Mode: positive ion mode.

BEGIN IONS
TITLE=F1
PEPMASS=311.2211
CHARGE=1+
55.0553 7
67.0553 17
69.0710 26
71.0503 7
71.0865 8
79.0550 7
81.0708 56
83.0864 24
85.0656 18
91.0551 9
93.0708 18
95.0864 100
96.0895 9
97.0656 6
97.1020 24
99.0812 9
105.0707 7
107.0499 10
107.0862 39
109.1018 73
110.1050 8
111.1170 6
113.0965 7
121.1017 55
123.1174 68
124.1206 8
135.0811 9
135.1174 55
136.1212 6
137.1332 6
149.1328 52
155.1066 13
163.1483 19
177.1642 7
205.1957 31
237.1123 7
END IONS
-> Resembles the [M+H-H2O]+ spectrum of FA 18:2;O (m/z 279.2319); the precursor differs by +O2. That gives C18H31O4+. Most simply two more oxygens, position undetermined. The scaffold is a hypothesis. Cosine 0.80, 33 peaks. RT = 765 s.
Peak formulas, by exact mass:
- 55.0553 C4H7+
- 67.0553 C5H7+
- 69.0710 C5H9+
- 71.0503 C4H7O+
- 71.0865 C5H11+
- 79.0550 C6H7+
- 81.0708 C6H9+
- 83.0864 C6H11+
- 85.0656 C5H9O+
- 91.0551 C7H7+
- 93.0708 C7H9+
- 95.0864 C7H11+
- 97.0656 C6H9O+
- 97.1020 C7H13+
- 99.0812 C6H11O+
- 105.0707 C8H9+
- 107.0862 C8H11+
- 109.1018 C8H13+
- 113.0965 C7H13O+
- 121.1017 C9H13+
- 123.1174 C9H15+
- 135.0811 C9H11O+
- 135.1174 C10H15+
- 137.1332 C10H17+
- 149.1328 C11H17+
- 155.1066 C9H15O2+
- 163.1483 C12H19+

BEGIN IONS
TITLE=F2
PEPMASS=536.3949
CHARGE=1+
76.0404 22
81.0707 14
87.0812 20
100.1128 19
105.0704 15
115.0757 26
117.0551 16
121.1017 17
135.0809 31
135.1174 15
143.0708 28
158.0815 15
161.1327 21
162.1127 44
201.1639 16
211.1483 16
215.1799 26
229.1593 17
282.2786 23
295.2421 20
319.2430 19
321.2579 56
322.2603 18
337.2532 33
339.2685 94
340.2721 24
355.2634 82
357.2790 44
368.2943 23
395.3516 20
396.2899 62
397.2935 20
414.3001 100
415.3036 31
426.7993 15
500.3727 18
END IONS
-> Likely formula C31H53NO6 ([M+H]+, ion C31H54NO6+). Likely class: Steroids and steroid derivatives. Confidence 0.92. RT = 763 s.
Peak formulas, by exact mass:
- 76.0404 C2H6NO2+
- 81.0707 C6H9+
- 87.0812 C5H11O+
- 100.1128 C6H14N+
- 105.0704 C8H9+
- 115.0757 C6H11O2+
- 117.0551 C5H9O3+
- 121.1017 C9H13+
- 135.0809 C9H11O+
- 135.1174 C10H15+
- 158.0815 C7H12NO3+
- 161.1327 C12H17+
- 162.1127 C7H16NO3+
- 201.1639 C15H21+
- 211.1483 C16H19+
- 215.1799 C16H23+
- 229.1593 C16H21O+
- 357.2790 C24H37O2+
- 395.3516 C25H47O3+
- 396.2899 C23H40O5+•

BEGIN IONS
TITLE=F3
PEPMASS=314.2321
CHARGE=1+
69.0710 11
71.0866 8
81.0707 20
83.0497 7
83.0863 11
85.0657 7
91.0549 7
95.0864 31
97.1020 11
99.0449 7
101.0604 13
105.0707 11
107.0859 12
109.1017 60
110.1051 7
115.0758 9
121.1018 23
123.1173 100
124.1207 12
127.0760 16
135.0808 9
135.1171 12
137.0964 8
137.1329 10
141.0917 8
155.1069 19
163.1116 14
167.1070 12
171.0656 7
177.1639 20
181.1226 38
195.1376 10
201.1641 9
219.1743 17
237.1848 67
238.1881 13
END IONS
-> Likely formula C17H28O4 ([M+NH4]+, ion C17H32NO4+). Confidence 0.99. RT = 765 s.
Peak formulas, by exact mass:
- 69.0710 C5H9+
- 71.0866 C5H11+
- 81.0707 C6H9+
- 83.0497 C5H7O+
- 83.0863 C6H11+
- 85.0657 C5H9O+
- 91.0549 C7H7+
- 95.0864 C7H11+
- 97.1020 C7H13+
- 99.0449 C5H7O2+
- 101.0604 C5H9O2+
- 105.0707 C8H9+
- 107.0859 C8H11+
- 109.1017 C8H13+
- 115.0758 C6H11O2+
- 121.1018 C9H13+
- 123.1173 C9H15+
- 127.0760 C7H11O2+
- 135.0808 C9H11O+
- 135.1171 C10H15+
- 137.0964 C9H13O+
- 137.1329 C10H17+
- 141.0917 C8H13O2+
- 155.1069 C9H15O2+
- 163.1116 C11H15O+
- 167.1070 C10H15O2+
- 171.0656 C8H11O4+
- 177.1639 C13H21+
- 181.1226 C11H17O2+
- 201.1641 C15H21+
- 219.1743 C15H23O+ (C2H9NO3 lost)
- 237.1848 C15H25O2+ (C2H7NO2 lost)

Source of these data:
Sample origin: Fusarium fujikuroi
Mass spectrometer: Q Exactive
Material: culture extract
Treatment: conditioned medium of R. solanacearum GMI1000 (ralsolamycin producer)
Medium: high-nitrogen ICI medium (60 mM NH4NO3)
Project: Fusarium
Keywords: Co-Culture 10% ICI 100% ICI
Accession: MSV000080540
